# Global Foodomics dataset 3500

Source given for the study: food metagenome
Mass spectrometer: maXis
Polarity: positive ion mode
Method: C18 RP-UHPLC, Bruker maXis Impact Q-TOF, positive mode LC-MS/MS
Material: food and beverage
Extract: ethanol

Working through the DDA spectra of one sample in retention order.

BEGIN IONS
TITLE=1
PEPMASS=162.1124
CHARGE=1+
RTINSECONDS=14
60.084 8
85.029 32 C4H5O2+
102.092 79 C5H12NO+
103.039 59 C4H7O3+
103.096 4
104.043 4
162.112 100 C7H16NO3+ precursor
END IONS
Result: Composition C7H16NO3+; not identified further. Confidence 1.00.

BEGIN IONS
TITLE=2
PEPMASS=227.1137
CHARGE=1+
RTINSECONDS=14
83.062 4 C4H7N2+
93.045 4 C5H5N2+
95.061 7 C5H7N2+
110.071 100 C5H8N3+ histidine immonium
111.074 5
122.071 13 C6H8N3+
142.086 6
156.077 22 C6H10N3O2+
164.082 6 C8H10N3O+
END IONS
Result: [M+H]+, C9H14N4O3, NCCC(O)=NC(Cc1cnc[nH]1)C(=O)O, Carnosine [level 2]

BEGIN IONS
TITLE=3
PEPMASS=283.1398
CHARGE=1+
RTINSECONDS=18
72.048 5
95.062 7
96.069 35
97.076 10 C5H9N2+
109.076 96 C6H9N2+
110.075 7
114.057 9
124.087 53 C6H10N3+
125.069 7
125.088 6
126.103 58 C6H12N3+
127.103 5
135.055 11 C7H7N2O+
137.045 5
150.104 9
153.066 55 C7H9N2O2+
162.102 5
168.114 7 C8H14N3O+
170.092 100 C7H12N3O2+
171.093 6
178.097 11
180.113 23
197.140 24 C9H17N4O+
212.100 4
224.103 20 C10H14N3O3+
239.151 5 C11H19N4O2+
241.130 29 C10H17N4O3+
283.139 48 C12H19N4O4+ precursor
END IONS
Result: Composition C12H19N4O4+; not identified further. Class: Peptidomimetics. Confidence 1.00.

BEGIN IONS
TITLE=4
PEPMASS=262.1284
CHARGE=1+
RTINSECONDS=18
73.031 6
85.030 100
101.024 20 C4H5O3+
103.040 11 C4H7O3+
118.083 8
128.984 7
132.078 26
144.102 38 C7H14NO2+
146.117 23 C7H16NO2+
147.110 6
185.046 9
203.058 11
226.145 6
262.127 45 C11H20NO6+ precursor
END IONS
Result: [M+H]+ of CAR 4:1;O2, C11H19NO6 (rule-based lipid annotation).

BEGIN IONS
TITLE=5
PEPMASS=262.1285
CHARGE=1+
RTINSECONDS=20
84.044 4
84.082 4 C5H10N+
85.029 59 C4H5O2+
86.098 87 C5H12N+
87.100 5
101.024 11 C4H5O3+
103.040 6 C4H7O3+
114.056 3
130.050 6 C5H8NO3+
132.102 100 C6H14NO2+
133.104 9
144.102 13 C7H14NO2+
215.139 11
262.127 12 C11H20NO6+ precursor
END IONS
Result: Lipid: CAR 4:1;O2 (C11H19NO6, [M+H]+).

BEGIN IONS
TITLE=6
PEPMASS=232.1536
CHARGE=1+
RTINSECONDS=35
85.029 100 C4H5O2+
110.072 13
144.102 13 C7H14NO2+
145.104 4
156.076 16
173.081 16 C8H13O4+
232.155 7 C11H22NO4+ precursor
END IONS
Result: CAR 4:0, C11H21NO4, [M+H]+; acylcarnitine by its class-specific fragments.

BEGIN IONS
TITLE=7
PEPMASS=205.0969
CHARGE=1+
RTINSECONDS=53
91.055 8 C7H7+
115.055 20 C9H7+
117.058 16 C8H7N+•
118.066 100 C8H8N+
119.068 7
128.049 3
130.065 25 C9H8N+ indolylmethyl (quinolinium)
131.070 3
132.081 31 C9H10N+
142.065 24 C10H8N+
143.073 56 C10H9N+•
144.080 55
145.084 8
146.059 92
147.063 8
159.092 12 C10H11N2+ tryptophan immonium
170.060 17 C11H8NO+
171.064 3
188.070 12
END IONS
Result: C11H12N2O2, seen as [M+H]+. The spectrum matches Tryptophan, c1(CC(N)C(=O)O)c[nH]c2ccccc12 (MSI level 2).

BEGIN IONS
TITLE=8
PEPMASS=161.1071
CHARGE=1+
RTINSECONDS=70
91.055 4 C7H7+
103.054 4
115.055 20 C9H7+
116.059 4
117.070 22 C9H9+
128.051 4
142.066 3
143.073 45 C10H9N+•
144.081 100 C10H10N+
145.084 13
155.061 9
END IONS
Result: Composition C10H13N2+; not identified further. This ion alone may not settle the call. Confidence 0.96.

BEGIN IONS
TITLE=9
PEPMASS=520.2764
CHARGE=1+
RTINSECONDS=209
70.066 10 C4H8N+
86.097 4 C5H12N+
110.069 5
120.081 47 C8H10N+
129.101 5
143.118 28 C7H15N2O+
159.092 5 C10H11N2+
171.114 19 C8H15N2O2+
197.135 4
203.103 100 C8H15N2O4+
204.106 11
217.134 7 C13H17N2O+
245.131 6
318.186 3
350.172 15 C17H24N3O5+
351.171 4
END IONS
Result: C25H38N5O7+; most likely C25H37N5O7 as [M+H]+. No structure assigned. Class: Polypeptides. Confidence 0.99.

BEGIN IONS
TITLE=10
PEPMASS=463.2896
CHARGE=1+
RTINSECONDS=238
70.068 13
72.082 9
84.083 13
86.098 39 C5H12N+
129.102 79 C6H13N2O+
132.101 25
143.117 75
159.092 14 C10H11N2+
171.112 27 C6H16N2NaO2+
181.131 9
183.150 9 C10H19N2O+
186.124 100 C8H16N3O2+
187.125 12
197.129 11 C10H17N2O2+
199.105 18 C4H15N4O5+
227.103 24 C10H15N2O4+
243.137 17 C14H20NaO2+
267.176 19 C19H23O+
285.192 37
356.227 12
358.198 21
370.284 17 C21H37N3NaO+
382.249 10
384.258 11
398.275 14
437.287 13
455.298 38
456.297 11
END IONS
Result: C22H40N4NaO5+; most likely C22H40N4O5 as [M+Na]+. No structure assigned. This ion alone may not settle the call. Confidence 0.93.

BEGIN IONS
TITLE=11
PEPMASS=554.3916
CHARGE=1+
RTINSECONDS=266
70.067 7
86.098 14 C5H12N+
126.056 5 C6H8NO2+
169.133 75 C9H17N2O+
170.137 8
183.149 29
184.151 5
185.164 11
197.128 100
198.130 10
211.144 74 C11H19N2O2+
212.146 10
213.158 11
214.163 3
245.185 31
246.188 5
282.218 5 C15H28N3O2+
310.212 69 C16H28N3O3+
311.216 15
395.301 8
396.304 3
423.295 16
424.298 4
441.307 33
442.311 8
554.392 26 C28H52N5O6+ precursor
END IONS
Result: C28H52N5O6+; most likely C28H51N5O6 as [M+H]+. No structure assigned. Confidence 0.99.

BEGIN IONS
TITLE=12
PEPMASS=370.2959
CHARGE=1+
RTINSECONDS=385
85.029 100 C4H5O2+
86.034 5
109.100 5
121.102 5 C9H13+
135.117 6 C10H15+
144.102 20 C7H14NO2+
145.105 3
149.129 5
191.179 6
209.190 7
311.221 21
312.229 3
370.295 82 C21H40NO4+ precursor
END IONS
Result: acylcarnitine; CAR 14:1; C21H39NO4; [M+H]+.

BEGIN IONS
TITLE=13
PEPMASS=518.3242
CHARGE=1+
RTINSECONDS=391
86.097 6 C5H12N+
104.107 19 C5H14NO+
125.000 8 C2H6O4P+
184.073 100 C5H15NO4P+
185.077 7
335.257 3
518.324 14 C26H49NO7P+ precursor
END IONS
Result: LPC 18:3, C26H48NO7P, [M+H]+; lysophosphatidylcholine by its class-specific fragments. The chain is known only by its carbons and double bonds.

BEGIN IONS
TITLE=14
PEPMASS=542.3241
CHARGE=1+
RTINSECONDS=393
86.098 5 C5H12N+
104.108 19 C5H14NO+
124.999 7 C2H6O4P+
184.073 100 C9H12O4+•
185.078 11
258.111 4
481.230 7
542.323 17 C28H49NO7P+ precursor
END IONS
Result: LPC 20:5, C28H48NO7P, [M+H]+; lysophosphatidylcholine by its class-specific fragments.

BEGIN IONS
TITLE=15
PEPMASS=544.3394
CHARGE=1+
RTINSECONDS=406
86.096 3
104.107 10 C5H14NO+
125.001 5 C2H6O4P+
167.980 4
184.073 100 C9H12O4+•
185.075 6
363.287 13
483.247 3
485.204 14
505.235 3
544.337 12 C28H51NO7P+ precursor
END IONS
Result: LPC 20:4, C28H50NO7P, [M+H]+; lysophosphatidylcholine by its class-specific fragments. The chain is known only by its carbons and double bonds.

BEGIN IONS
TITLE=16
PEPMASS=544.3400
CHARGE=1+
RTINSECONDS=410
86.097 6 C5H12N+
104.107 25 C5H14NO+
125.000 7 C2H6O4P+
184.073 100 C5H15NO4P+
185.075 7
258.111 4
483.248 12
484.252 4
526.329 3
544.340 18 C28H51NO7P+ precursor
END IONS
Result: lysophosphatidylcholine; LPC 20:4; C28H50NO7P; [M+H]+.

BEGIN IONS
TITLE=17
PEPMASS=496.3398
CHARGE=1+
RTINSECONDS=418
86.095 4
104.107 18 C5H14NO+
124.999 9
184.074 100 C5H15NO4P+
185.077 9
325.271 5
437.198 7
496.339 17 C24H51NO7P+ precursor
END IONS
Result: LPC 16:0, C24H50NO7P, [M+H]+; lysophosphatidylcholine by its class-specific fragments.

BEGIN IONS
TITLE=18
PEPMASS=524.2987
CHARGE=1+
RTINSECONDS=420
88.041 6 C3H6NO2+
98.985 9 H4O4P+
155.010 13 C3H8O5P+
173.021 10 C3H10O6P+
265.252 6
339.290 100 C21H39O3+
340.293 25
352.285 13 C21H38NO3+
END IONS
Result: Tentative: LPS 18:1 (C24H46NO9P, [M+H]+). Double-bond position and branching are not determined.

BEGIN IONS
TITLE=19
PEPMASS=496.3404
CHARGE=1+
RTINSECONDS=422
86.098 4
104.108 22 C5H14NO+
125.000 9 C2H6O4P+
184.074 100 C5H15NO4P+
185.077 7
313.274 4
478.330 3
496.341 15 C24H51NO7P+ precursor
END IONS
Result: Fragments are those of a lysophosphatidylcholine. Mass fits LPC 16:0, C24H50NO7P, as [M+H]+. The spectrum gives chain length, not branching or attachment site.

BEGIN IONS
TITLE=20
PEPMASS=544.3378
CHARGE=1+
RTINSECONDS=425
86.097 6 C5H12N+
104.109 4
135.117 3
146.981 100 C2H5NaO4P+
147.987 4
164.991 4
184.072 26
240.100 3
339.289 82
340.292 20
341.296 3
485.264 72 C23H43NaO7P+
486.268 21
487.272 3
544.336 27 C26H52NNaO7P+ precursor
END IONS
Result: C26H52NNaO7P+; most likely C26H52NO7P as [M+Na]+. No structure assigned. Confidence 0.96.

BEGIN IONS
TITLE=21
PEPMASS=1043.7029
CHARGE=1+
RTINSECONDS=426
184.074 100 C5H15NO4P+
185.076 6
339.290 4 C21H39O3+
485.267 9
522.356 38
523.361 17
544.340 12
545.339 6
1043.714 12 C52H105N2O14P2+ precursor
END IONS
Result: Composition C52H105N2O14P2+; not identified further. Class: Glycerophospholipids. Confidence 0.90.

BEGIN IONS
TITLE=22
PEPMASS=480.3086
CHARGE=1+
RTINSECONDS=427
104.107 8 C5H14NO+
109.100 4
135.116 4 C10H15+
173.022 3
184.073 10 C9H12O4+•
265.253 4
308.295 18 C20H38NO+
309.297 4
339.290 100 C21H39O3+
340.293 22
END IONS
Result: Composition C23H47NO7P+; not identified further. Confidence 1.00.
